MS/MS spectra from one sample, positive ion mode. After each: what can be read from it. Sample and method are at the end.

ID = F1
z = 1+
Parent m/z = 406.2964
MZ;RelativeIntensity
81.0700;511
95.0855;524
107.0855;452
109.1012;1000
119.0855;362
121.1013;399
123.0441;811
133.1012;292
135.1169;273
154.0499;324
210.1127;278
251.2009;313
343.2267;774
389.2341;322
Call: Composition C24H40NO4+; not identified further. Estimated probability 0.99. RT 5.8 min.
Peak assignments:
- m/z 81.0700 C6H9+
- m/z 95.0855 C7H11+
- m/z 107.0855 C8H11+
- m/z 109.1012 C8H13+
- m/z 119.0855 C9H11+
- m/z 123.0441 C7H7O2+
- m/z 133.1012 C10H13+
- m/z 135.1169 C10H15+
- m/z 154.0499 C7H8NO3+
- m/z 210.1127 C11H16NO3+
- m/z 251.2009 C16H27O2+
- m/z 343.2267 C22H31O3+ (loss of C2H9NO)

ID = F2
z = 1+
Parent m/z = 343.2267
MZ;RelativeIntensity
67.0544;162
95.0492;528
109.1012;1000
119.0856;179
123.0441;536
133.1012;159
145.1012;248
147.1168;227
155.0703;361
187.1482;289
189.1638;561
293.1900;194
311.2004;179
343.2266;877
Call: Composition C22H31O3+; not identified further. Class: Prenol lipids. Estimated probability 1.00. RT 5.8 min.
Peak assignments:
- m/z 67.0544 C5H7+
- m/z 95.0492 C6H7O+
- m/z 109.1012 C8H13+
- m/z 119.0856 C9H11+
- m/z 123.0441 C7H7O2+
- m/z 133.1012 C10H13+
- m/z 145.1012 C11H13+
- m/z 147.1168 C11H15+
- m/z 155.0703 C8H11O3+
- m/z 187.1482 C14H19+
- m/z 189.1638 C14H21+
- m/z 293.1900 C21H25O+ (loss of CH6O2)
- m/z 311.2004 C21H27O2+ (loss of CH4O)
- m/z 343.2266 C22H31O3+ (precursor)

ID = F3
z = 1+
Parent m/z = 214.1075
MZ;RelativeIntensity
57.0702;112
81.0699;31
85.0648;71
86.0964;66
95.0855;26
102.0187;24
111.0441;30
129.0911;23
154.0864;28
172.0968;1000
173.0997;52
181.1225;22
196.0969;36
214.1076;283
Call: Composition C10H16NO4+; not identified further. Estimated probability 1.00. RT 5.8 min.
Peak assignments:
- m/z 57.0702 C4H9+
- m/z 85.0648 C5H9O+
- m/z 86.0964 C5H12N+
- m/z 172.0968 C8H14NO3+ (loss of C2H2O)
- m/z 214.1076 C10H16NO4+ (precursor)

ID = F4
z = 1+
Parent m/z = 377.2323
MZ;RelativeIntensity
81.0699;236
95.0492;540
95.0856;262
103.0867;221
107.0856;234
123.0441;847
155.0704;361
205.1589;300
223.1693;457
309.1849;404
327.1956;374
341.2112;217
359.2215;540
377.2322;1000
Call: Composition C22H33O5+; not identified further. Class: Prenol lipids. Estimated probability 1.00. RT 5.8 min.
Peak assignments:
- m/z 81.0699 C6H9+
- m/z 95.0492 C6H7O+
- m/z 95.0856 C7H11+
- m/z 107.0856 C8H11+
- m/z 123.0441 C7H7O2+
- m/z 155.0704 C8H11O3+
- m/z 205.1589 C14H21O+
- m/z 223.1693 C14H23O2+
- m/z 309.1849 C21H25O2+ (loss of CH8O3)
- m/z 327.1956 C21H27O3+ (loss of CH6O2)
- m/z 341.2112 C22H29O3+ (loss of 2 H2O)
- m/z 359.2215 C22H31O4+ (loss of H2O)
- m/z 377.2322 C22H33O5+ (precursor)

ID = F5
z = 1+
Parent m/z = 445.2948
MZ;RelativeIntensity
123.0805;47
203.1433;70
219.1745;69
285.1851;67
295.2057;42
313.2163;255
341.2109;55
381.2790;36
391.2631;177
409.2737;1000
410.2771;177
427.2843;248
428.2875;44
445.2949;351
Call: Composition C27H41O5+; not identified further. Estimated probability 1.00. RT 5.8 min.
Peak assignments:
- m/z 123.0805 C8H11O+
- m/z 203.1433 C14H19O+
- m/z 219.1745 C15H23O+
- m/z 285.1851 C19H25O2+
- m/z 295.2057 C21H27O+
- m/z 313.2163 C21H29O2+
- m/z 341.2109 C22H29O3+
- m/z 391.2631 C27H35O2+ (loss of 3 H2O)
- m/z 409.2737 C27H37O3+ (loss of 2 H2O)
- m/z 427.2843 C27H39O4+ (loss of H2O)
- m/z 445.2949 C27H41O5+ (precursor)

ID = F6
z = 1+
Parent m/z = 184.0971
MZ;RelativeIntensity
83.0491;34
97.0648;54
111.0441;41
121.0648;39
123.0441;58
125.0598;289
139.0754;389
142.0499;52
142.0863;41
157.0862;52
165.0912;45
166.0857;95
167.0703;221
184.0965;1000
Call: Ion C9H14NO3+, likely [M+H]+ of C9H13NO3; structure open. Estimated probability 0.90. RT 5.9 min.
Chance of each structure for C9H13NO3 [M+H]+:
- 15% 3-Aipta, CC(=O)C1=C(O)C(C(C)C)NC1=O
- 85% other
Peak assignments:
- m/z 83.0491 C5H7O+
- m/z 97.0648 C6H9O+ (loss of C3H5NO2)
- m/z 111.0441 C6H7O2+ (loss of C3H7NO)
- m/z 121.0648 C8H9O+ (loss of CH5NO2)
- m/z 123.0441 C7H7O2+ (loss of C2H7NO)
- m/z 125.0598 C7H9O2+ (loss of C2H5NO)
- m/z 139.0754 C8H11O2+ (loss of CH3NO)
- m/z 142.0499 C6H8NO3+ (loss of C3H6)
- m/z 142.0863 C7H12NO2+ (loss of C2H2O)
- m/z 157.0862 C8H13O3+ (loss of HCN)
- m/z 166.0857 C9H12NO2+ (loss of H2O)
- m/z 167.0703 C9H11O3+ (loss of NH3)
- m/z 184.0965 C9H14NO3+ (precursor)

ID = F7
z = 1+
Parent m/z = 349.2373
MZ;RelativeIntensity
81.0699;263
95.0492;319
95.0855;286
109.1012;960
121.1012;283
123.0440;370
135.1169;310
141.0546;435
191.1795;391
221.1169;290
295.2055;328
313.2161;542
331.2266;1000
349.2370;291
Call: Ion C21H33O4+, likely [M+H]+ of C21H32O4; structure open. Class: Prenol lipids. Estimated probability 0.95. RT 5.9 min.
Peak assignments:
- m/z 81.0699 C6H9+
- m/z 95.0492 C6H7O+
- m/z 95.0855 C7H11+
- m/z 109.1012 C8H13+
- m/z 123.0440 C7H7O2+
- m/z 135.1169 C10H15+
- m/z 141.0546 C7H9O3+
- m/z 191.1795 C14H23+
- m/z 221.1169 C13H17O3+
- m/z 295.2055 C21H27O+ (loss of 3 H2O)
- m/z 313.2161 C21H29O2+ (loss of 2 H2O)
- m/z 331.2266 C21H31O3+ (loss of H2O)
- m/z 349.2370 C21H33O4+ (precursor)

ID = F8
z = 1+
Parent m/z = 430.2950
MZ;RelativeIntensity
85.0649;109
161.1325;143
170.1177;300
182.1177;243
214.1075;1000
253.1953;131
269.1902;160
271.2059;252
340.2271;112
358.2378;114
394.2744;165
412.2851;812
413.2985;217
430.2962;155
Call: [M+H]+ of C26H39NO4; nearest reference CCC(C)c1c(O)c(C(=O)C2C3C(C)CC(C)CC3C=CC2C2(C)OC2C)c(O)n1C, or a close isomer. RT 5.9 min.
Peak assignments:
- m/z 161.1325 C12H17+
- m/z 170.1177 C9H16NO2+
- m/z 182.1177 C10H16NO2+
- m/z 214.1075 C10H16NO4+
- m/z 340.2271 C22H30NO2+ (loss of C4H10O2)
- m/z 358.2378 C22H32NO3+ (loss of C4H8O)
- m/z 394.2744 C26H36NO2+ (loss of 2 H2O)
- m/z 412.2851 C26H38NO3+ (loss of H2O)
- m/z 430.2962 C26H40NO4+ (precursor)

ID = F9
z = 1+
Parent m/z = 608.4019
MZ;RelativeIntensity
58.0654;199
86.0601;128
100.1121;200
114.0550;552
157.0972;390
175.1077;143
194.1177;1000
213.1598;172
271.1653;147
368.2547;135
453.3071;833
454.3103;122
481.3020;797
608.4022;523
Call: Ion C31H54N5O7+, likely [M+H]+ of C31H53N5O7; structure open. Class: Peptidomimetics. Estimated probability 1.00. RT 5.9 min.
Chance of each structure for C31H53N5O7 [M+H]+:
- 7% CCC(C)C1NC(=O)C2CCCN2C(=O)C(C(C)CC)OC(=O)CCNC(=O)C(C)N(C)C(=O)C(C(C)CC)N(C)C1=O
- 6% CCC(C)C1N=C(O)C2CCCN2C(=O)C(CC(C)C)OC(=O)CCN=C(O)C(C)N(C)C(=O)C(C(C)CC)N(C)C1=O
- 87% other
Peak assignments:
- m/z 58.0654 C3H8N+
- m/z 86.0601 C4H8NO+
- m/z 100.1121 C6H14N+
- m/z 114.0550 C5H8NO2+
- m/z 157.0972 C7H13N2O2+
- m/z 175.1077 C7H15N2O3+
- m/z 194.1177 C11H16NO2+
- m/z 213.1598 C11H21N2O2+
- m/z 271.1653 C13H23N2O4+
- m/z 368.2547 C19H34N3O4+
- m/z 453.3071 C23H41N4O5+
- m/z 481.3020 C24H41N4O6+
- m/z 608.4022 C31H54N5O7+ (precursor)

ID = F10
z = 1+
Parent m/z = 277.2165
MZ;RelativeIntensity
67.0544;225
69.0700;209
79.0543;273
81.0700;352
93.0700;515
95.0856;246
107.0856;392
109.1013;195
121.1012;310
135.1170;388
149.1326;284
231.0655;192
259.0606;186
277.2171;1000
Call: Composition C18H29O2+; not identified further. Estimated probability 1.00. RT 5.9 min.
Peak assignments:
- m/z 67.0544 C5H7+
- m/z 69.0700 C5H9+
- m/z 79.0543 C6H7+
- m/z 81.0700 C6H9+
- m/z 93.0700 C7H9+
- m/z 95.0856 C7H11+
- m/z 107.0856 C8H11+
- m/z 109.1013 C8H13+
- m/z 135.1170 C10H15+
- m/z 149.1326 C11H17+
- m/z 277.2171 C18H29O2+ (precursor)

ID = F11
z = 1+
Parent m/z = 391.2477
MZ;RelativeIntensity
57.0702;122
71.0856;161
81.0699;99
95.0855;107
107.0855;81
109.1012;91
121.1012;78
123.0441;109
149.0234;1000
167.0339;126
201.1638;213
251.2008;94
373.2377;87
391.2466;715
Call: Ion C23H35O5+, likely [M+H]+ of C23H34O5; structure open. Estimated probability 0.87. RT 6.0 min.
Peak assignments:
- m/z 57.0702 C4H9+
- m/z 71.0856 C5H11+
- m/z 81.0699 C6H9+
- m/z 95.0855 C7H11+
- m/z 107.0855 C8H11+
- m/z 109.1012 C8H13+
- m/z 123.0441 C7H7O2+
- m/z 149.0234 C8H5O3+
- m/z 167.0339 C8H7O4+
- m/z 201.1638 C15H21+
- m/z 251.2008 C16H27O2+
- m/z 373.2377 C23H33O4+ (loss of H2O)
- m/z 391.2466 C23H35O5+ (precursor)

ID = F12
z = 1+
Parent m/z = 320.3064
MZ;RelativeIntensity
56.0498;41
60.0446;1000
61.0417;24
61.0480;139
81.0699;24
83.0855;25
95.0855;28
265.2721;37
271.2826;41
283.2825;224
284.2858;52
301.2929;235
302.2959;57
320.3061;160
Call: No annotation. RT 6.0 min.

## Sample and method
Organism: Alternaria
MS platform: Q Exactive
Study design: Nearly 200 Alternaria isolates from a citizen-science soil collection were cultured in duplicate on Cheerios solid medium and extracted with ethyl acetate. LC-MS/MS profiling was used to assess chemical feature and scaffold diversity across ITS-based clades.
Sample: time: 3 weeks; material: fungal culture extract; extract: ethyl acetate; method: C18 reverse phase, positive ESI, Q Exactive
Project: Chemical and Genetic Fungal Diversity
